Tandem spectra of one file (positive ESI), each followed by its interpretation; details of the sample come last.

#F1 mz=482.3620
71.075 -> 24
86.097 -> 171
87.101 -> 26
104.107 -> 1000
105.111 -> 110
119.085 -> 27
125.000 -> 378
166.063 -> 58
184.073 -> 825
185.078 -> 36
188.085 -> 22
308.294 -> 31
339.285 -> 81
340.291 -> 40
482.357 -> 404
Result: C24H52NO6P, seen as [M+H]+: LPC O-16:0. Branching and the place of the chain on the backbone are not determined. RT = 6.6 min.
Fragment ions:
86.097 = C5H12N+
104.107 = C5H14NO+
125.000 = C2H6O4P+
166.063 = C5H13NO3P+
482.357 = C24H53NO6P+ (precursor)

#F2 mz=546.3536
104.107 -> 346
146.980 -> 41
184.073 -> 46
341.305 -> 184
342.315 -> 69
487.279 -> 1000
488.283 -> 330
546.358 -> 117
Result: LPC 18:0, C26H54NO7P, [M+Na]+ (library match). RT = 7.0 min.
Fragment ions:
104.107 = C5H14NO+
341.305 = C21H41O3+
487.279 = C23H45NaO7P+ (C3H9N lost)
546.358 = C26H54NNaO7P+ (precursor)

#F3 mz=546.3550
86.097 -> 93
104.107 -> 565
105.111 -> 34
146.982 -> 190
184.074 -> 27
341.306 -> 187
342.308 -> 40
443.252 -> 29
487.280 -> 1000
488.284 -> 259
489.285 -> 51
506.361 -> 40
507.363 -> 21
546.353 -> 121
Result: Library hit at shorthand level: LPC 18:0 | C26H54NO7P | [M+Na]+. RT = 7.1 min.
Fragment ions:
86.097 = C5H12N+
104.107 = C5H14NO+
146.982 = C2H5NaO4P+
341.306 = C21H41O3+
487.280 = C23H45NaO7P+ (C3H9N lost)
546.353 = C26H54NNaO7P+ (precursor)

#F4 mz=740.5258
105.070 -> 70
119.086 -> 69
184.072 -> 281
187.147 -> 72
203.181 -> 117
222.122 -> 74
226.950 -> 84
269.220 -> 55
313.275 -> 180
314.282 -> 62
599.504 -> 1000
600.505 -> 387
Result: Composition C41H75NO8P+; not identified further. RT = 7.5 min.
Fragment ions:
105.070 = C8H9+
119.086 = C9H11+
313.275 = C19H37O3+
599.504 = C39H67O4+

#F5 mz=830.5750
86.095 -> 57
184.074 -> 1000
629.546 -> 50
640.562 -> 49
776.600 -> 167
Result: [M+H]+ of PC 40:8, C48H80NO8P (rule-based lipid annotation). RT = 7.5 min

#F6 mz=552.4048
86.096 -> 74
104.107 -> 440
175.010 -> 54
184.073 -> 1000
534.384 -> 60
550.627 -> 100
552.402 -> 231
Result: Level 3: LPC 20:0 | C28H58NO7P | [M+H]+. RT = 7.7 min.
Fragment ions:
86.096 = C5H12N+
104.107 = C5H14NO+
552.402 = C28H59NO7P+ (precursor)

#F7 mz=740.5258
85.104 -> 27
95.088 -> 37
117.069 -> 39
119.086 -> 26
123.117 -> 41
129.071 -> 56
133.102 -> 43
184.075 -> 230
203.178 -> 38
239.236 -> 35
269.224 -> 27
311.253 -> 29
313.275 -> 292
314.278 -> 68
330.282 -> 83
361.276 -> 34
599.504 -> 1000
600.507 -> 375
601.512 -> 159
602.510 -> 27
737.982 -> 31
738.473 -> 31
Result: Composition C41H75NO8P+; not identified further. RT = 7.9 min.
Fragment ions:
123.117 = C9H15+
129.071 = C10H9+
133.102 = C10H13+
313.275 = C19H37O3+
599.504 = C39H67O4+

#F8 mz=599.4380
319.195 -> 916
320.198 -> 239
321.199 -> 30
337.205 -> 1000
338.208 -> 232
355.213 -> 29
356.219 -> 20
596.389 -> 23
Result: Unassigned. RT = 8.0 min

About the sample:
Organism or sample type: Homo sapiens
Instrument: maXis
Preparation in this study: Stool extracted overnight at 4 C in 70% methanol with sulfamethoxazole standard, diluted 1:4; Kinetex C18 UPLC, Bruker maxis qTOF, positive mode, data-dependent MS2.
Clinical group: inflammatory bowel disease
Material: blood serum
Project: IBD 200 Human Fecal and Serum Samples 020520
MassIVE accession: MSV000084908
